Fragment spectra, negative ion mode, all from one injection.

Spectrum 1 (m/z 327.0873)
Peak: 327.0871 / 83 = C18H15O6- precursor | Peak: 283.0974 / 50 = C17H15O4- (CO2 lost) | Peak: 268.0722 / 22 | Peak: 267.0661 / 100 = C16H11O4- (C2H4O2 lost) | Peak: 266.0582 / 9 | Peak: 251.0710 / 12 | Peak: 250.0633 / 11 = C16H10O3-• | Peak: 239.0712 / 10 = C15H11O3- (C3H4O3 lost) | Peak: 159.0452 / 18 = C10H7O2- | Peak: 146.0374 / 11 = C9H6O2-• | Peak: 143.0502 / 6 = C10H7O- | Peak: 119.0502 / 6 = C8H7O- | Peak: 109.0296 / 14 = C6H5O2- | Peak: 93.0346 / 8 = C6H5O-
Annotation: Composition C18H15O6-; not identified further. CE 27.5.

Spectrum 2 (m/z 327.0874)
Peak: 181.0507 / 49 = C9H9O4- | Peak: 163.0401 / 26 = C9H7O3- | Peak: 146.0329 / 5 | Peak: 145.0296 / 100 = C9H5O2- | Peak: 135.0453 / 13 = C8H7O2- | Peak: 119.0503 / 31 = C8H7O- | Peak: 117.0347 / 19 = C8H5O- | Peak: 72.9932 / 4 = C2HO3-
Annotation: Composition C18H15O6-; not identified further. Likely class: Cinnamic acids and derivatives. CE 27.5.

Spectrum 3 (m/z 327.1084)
Peak: 310.1082 / 13 | Peak: 161.0459 / 8 = C6H9O5- | Peak: 161.0245 / 12 = C9H5O3- | Peak: 149.0454 / 5 = C5H9O5- | Peak: 133.0533 / 7 | Peak: 131.0348 / 4 = C5H7O4- | Peak: 113.0246 / 14 = C5H5O3- | Peak: 109.0296 / 8 = C6H5O2- | Peak: 101.0245 / 48 = C4H5O3- | Peak: 89.0245 / 7 = C3H5O3- | Peak: 83.0139 / 17 = C4H3O2- | Peak: 73.0295 / 63 = C3H5O2- | Peak: 71.0138 / 38 = C3H3O2- | Peak: 59.0138 / 100 = C2H3O2-
Annotation: C15H19O8-; most likely C15H20O8 as [M-H]-. No structure assigned. CE 27.5.

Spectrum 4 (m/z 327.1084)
Peak: 161.0454 / 9 = C6H9O5- | Peak: 149.0452 / 5 = C5H9O5- | Peak: 131.0349 / 6 = C5H7O4- | Peak: 119.0349 / 5 = C4H7O4- | Peak: 113.0245 / 15 = C5H5O3- | Peak: 101.0245 / 50 = C4H5O3- | Peak: 89.0245 / 7 = C3H5O3- | Peak: 85.0293 / 5 = C4H5O2- | Peak: 83.0140 / 15 = C4H3O2- | Peak: 73.0295 / 69 = C3H5O2- | Peak: 71.0138 / 35 = C3H3O2- | Peak: 59.0138 / 100 = C2H3O2-
Annotation: C15H19O8-; most likely C15H20O8 as [M-H]-. No structure assigned. CE 27.5.

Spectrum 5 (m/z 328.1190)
Peak: 311.1112 / 11 | Peak: 310.1084 / 100 = C18H16NO4- (H2O lost) | Peak: 295.0849 / 11 = C17H13NO4-• | Peak: 252.0788 / 5 | Peak: 175.0399 / 8 = C10H7O3- from *C(=O)C=Cc1ccc(O)c(OC)c1 | Peak: 161.0245 / 88 = C9H5O3- | Peak: 160.0165 / 11 | Peak: 149.0609 / 6 = C9H9O2- from *C=Cc1ccc(O)c(OC)c1 | Peak: 148.0532 / 8 | Peak: 135.0456 / 8 = C8H7O2- from *CC(O)c1ccc(O)cc1 | Peak: 134.0376 / 13 = C8H6O2-• | Peak: 133.0534 / 65 = C8H7NO-• | Peak: 133.0301 / 9 = C8H5O2- | Peak: 121.0296 / 5 = C7H5O2-
Annotation: [M-H]-, C18H19NO5, COc1cc(C=CC(=O)NCC(O)c2ccc(O)cc2)ccc1O, N-trans-Feruloyloctopamine [level 2]. CE 27.5.

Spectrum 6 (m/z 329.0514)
Peak: 198.0486 / 6 | Peak: 197.0455 / 100 = C9H9O5- | Peak: 182.0222 / 5 | Peak: 167.0352 / 7 = C8H7O4- | Peak: 153.0557 / 32 = C8H9O3- | Peak: 121.0296 / 48 = C7H5O2- | Peak: 108.0218 / 5 | Peak: 87.0088 / 9 = C3H3O3-
Annotation: C13H13O10-; most likely C13H14O10 as [M-H]-. No structure assigned. Likely class: Benzene and substituted derivatives. CE 27.5.

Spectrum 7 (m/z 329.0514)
Peak: 198.0485 / 5 | Peak: 197.0456 / 100 = C9H9O5- | Peak: 153.0558 / 28 = C8H9O3- | Peak: 125.0244 / 5 = C6H5O3- | Peak: 121.0296 / 42 = C7H5O2- | Peak: 87.0088 / 10 = C3H3O3-
Annotation: C13H13O10-; most likely C13H14O10 as [M-H]-. No structure assigned. Likely class: Benzene and substituted derivatives. CE 27.5.

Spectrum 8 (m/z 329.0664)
Peak: 168.0384 / 5 | Peak: 167.0349 / 100 = C8H7O4- | Peak: 161.0244 / 13 = C9H5O3- | Peak: 139.0401 / 4 = C7H7O3- | Peak: 135.0452 / 7 = C8H7O2- | Peak: 133.0296 / 5 = C8H5O2- | Peak: 123.0453 / 26 = C7H7O2-
Annotation: C17H13O7-; most likely C17H14O7 as [M-H]-. No structure assigned. CE 27.5.

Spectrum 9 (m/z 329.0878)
Peak: 125.0245 / 100 = C6H5O3- | Peak: 97.0295 / 22 = C5H5O2- | Peak: 59.0139 / 6 = C2H3O2-
Annotation: C14H17O9-; most likely C14H18O9 as [M-H]-. No structure assigned. CE 27.5.

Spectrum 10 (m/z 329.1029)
Peak: 329.1031 / 13 = C18H17O6- precursor | Peak: 120.0537 / 5 | Peak: 119.0503 / 100 = C8H7O-
Annotation: C18H17O6-; most likely C18H18O6 as [M-H]-. No structure assigned. CE 27.5.
Candidates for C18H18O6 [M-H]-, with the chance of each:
  COc1cc2c(c(OC)c1OC)C(=O)CC(c1ccc(O)cc1)O2, p=0.34
  something else, p=0.66

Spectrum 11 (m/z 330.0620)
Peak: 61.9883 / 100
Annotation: Composition C16H12NO7-; not identified further. Likely class: Cinnamic acids and derivatives. CE 27.5.

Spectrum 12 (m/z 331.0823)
Peak: 270.0854 / 6 | Peak: 269.0818 / 58 = C16H13O4- (CH2O3 lost) | Peak: 161.0245 / 4 = C9H5O3- | Peak: 159.0452 / 36 = C10H7O2- | Peak: 151.0401 / 5 = C8H7O3- | Peak: 137.0244 / 56 = C7H5O3- | Peak: 135.0452 / 10 = C8H7O2- | Peak: 123.0452 / 4 = C7H7O2- | Peak: 110.0328 / 4 | Peak: 109.0295 / 100 = C6H5O2-
Annotation: C17H15O7-; most likely C17H16O7 as [M-H]-. No structure assigned. CE 27.5.

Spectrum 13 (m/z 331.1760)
Peak: 161.0456 / 29 = C6H9O5- | Peak: 159.0300 / 6 = C6H7O5- | Peak: 119.0350 / 15 = C4H7O4- | Peak: 113.0244 / 38 = C5H5O3- | Peak: 101.0244 / 54 = C4H5O3- | Peak: 99.0088 / 11 = C4H3O3- | Peak: 95.0138 / 7 = C5H3O2- | Peak: 89.0244 / 38 = C3H5O3- | Peak: 85.0295 / 34 = C4H5O2- | Peak: 83.0138 / 8 = C4H3O2- | Peak: 73.0294 / 21 = C3H5O2- | Peak: 72.9932 / 7 = C2HO3- | Peak: 71.0138 / 100 = C3H3O2- | Peak: 59.0138 / 66 = C2H3O2-
Annotation: C16H27O7-; most likely C16H28O7 as [M-H]-. No structure assigned. Likely class: Prenol lipids. CE 27.5.

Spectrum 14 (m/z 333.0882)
Peak: 333.0878 / 100 = C19H13N2O4- precursor | Peak: 305.0931 / 17 = C18H13N2O3- (CO lost) | Peak: 289.0983 / 4 = C18H13N2O2- (CO2 lost) | Peak: 216.0300 / 4 = C11H6NO4- | Peak: 188.0352 / 9 = C10H6NO3- | Peak: 176.0350 / 5 = C9H6NO3- | Peak: 161.0244 / 4 = C9H5O3- | Peak: 160.0405 / 5 = C9H6NO2- | Peak: 147.0326 / 66 = C8H5NO2-• | Peak: 146.0246 / 5 | Peak: 133.0296 / 29 = C8H5O2- | Peak: 116.0506 / 38 = C8H6N- | Peak: 109.0295 / 10 = C6H5O2- | Peak: 65.9984 / 5 = C3NO-
Annotation: C19H13N2O4-; most likely C19H14N2O4 as [M-H]-. No structure assigned. CE 27.5.

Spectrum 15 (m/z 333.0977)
Peak: 316.0905 / 11 | Peak: 315.0875 / 100 = C17H15O6- (H2O lost) | Peak: 287.0926 / 7 = C16H15O5- (CH2O2 lost) | Peak: 283.0611 / 7 = C16H11O5- (CH6O2 lost) | Peak: 268.0378 / 7 | Peak: 255.0662 / 4 = C15H11O4- (C2H6O3 lost) | Peak: 241.0507 / 13 = C14H9O4- (C3H8O3 lost) | Peak: 171.0452 / 10 = C11H7O2-
Annotation: Ion formula probably C17H17O7-. CE 27.5.

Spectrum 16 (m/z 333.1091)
Peak: 333.1082 / 9 = C16H17N2O6- precursor | Peak: 290.1227 / 9 | Peak: 289.1193 / 100 = C15H17N2O4- (CO2 lost) | Peak: 138.0561 / 23 = C7H8NO2- | Peak: 132.0455 / 8 = C8H6NO- | Peak: 122.0613 / 15 = C7H8NO- | Peak: 120.0456 / 5 = C7H6NO- | Peak: 106.0663 / 12 = C7H8N- | Peak: 94.0662 / 5 = C6H8N-
Annotation: C16H17N2O6-; most likely C16H18N2O6 as [M-H]-. No structure assigned. CE 27.5.

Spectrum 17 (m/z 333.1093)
Peak: 333.1086 / 8 = C16H17N2O6- precursor | Peak: 290.1227 / 11 | Peak: 289.1194 / 100 = C15H17N2O4- (CO2 lost) | Peak: 138.0561 / 23 = C7H8NO2- | Peak: 132.0456 / 7 = C8H6NO- | Peak: 122.0612 / 16 = C7H8NO- | Peak: 120.0455 / 6 = C7H6NO- | Peak: 106.0663 / 12 = C7H8N- | Peak: 94.0664 / 4 = C6H8N-
Annotation: C16H17N2O6-; most likely C16H18N2O6 as [M-H]-. No structure assigned. CE 27.5.

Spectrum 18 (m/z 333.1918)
Peak: 291.1798 / 4 | Peak: 161.0245 / 21 = C9H5O3- | Peak: 149.0243 / 9 = C8H5O3- | Peak: 145.0294 / 16 = C9H5O2- | Peak: 135.0451 / 8 = C8H7O2- | Peak: 133.0295 / 8 = C8H5O2- | Peak: 117.0345 / 5 = C8H5O- | Peak: 109.0294 / 7 = C6H5O2- | Peak: 85.0296 / 5 = C4H5O2- | Peak: 71.0138 / 6 = C3H3O2- | Peak: 59.0138 / 100 = C2H3O2-
Annotation: Composition C16H29O7-; not identified further. CE 27.5.

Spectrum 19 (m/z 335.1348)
Peak: 335.1363 / 10 = C14H23O9- precursor | Peak: 191.0196 / 7 = C6H7O7- | Peak: 138.0194 / 4 | Peak: 135.0300 / 69 = C4H7O5- | Peak: 117.0195 / 8 = C4H5O4- | Peak: 101.0244 / 6 = C4H5O3- | Peak: 87.0086 / 4 = C3H3O3- | Peak: 75.0087 / 24 = C2H3O3- | Peak: 73.0295 / 5 = C3H5O2- | Peak: 72.9931 / 100 = C2HO3- | Peak: 71.0139 / 7 = C3H3O2- | Peak: 59.0138 / 33 = C2H3O2-
Annotation: Composition C14H23O9-; not identified further. CE 27.5.

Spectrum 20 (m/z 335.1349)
Peak: 335.1336 / 7 = C14H23O9- precursor | Peak: 179.0560 / 7 = C6H11O6- | Peak: 161.0456 / 5 = C6H9O5- | Peak: 155.0714 / 80 = C8H11O3- | Peak: 119.0349 / 19 = C4H7O4- | Peak: 113.0246 / 17 = C5H5O3- | Peak: 111.0817 / 100 = C7H11O- | Peak: 101.0246 / 21 = C4H5O3- | Peak: 89.0245 / 53 = C3H5O3- | Peak: 85.0295 / 7 = C4H5O2- | Peak: 72.9932 / 5 = C2HO3- | Peak: 71.0138 / 49 = C3H3O2- | Peak: 59.0138 / 68 = C2H3O2- | Peak: 55.0189 / 9 = C3H3O-
Annotation: Composition C14H23O9-; not identified further. CE 27.5.

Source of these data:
Organism listed for the study: Perilla frutescens
Mass spectrometer: Q Exactive
Title: Reference metabolome of Perilla frutescens, several tissues, redundant spectra removed
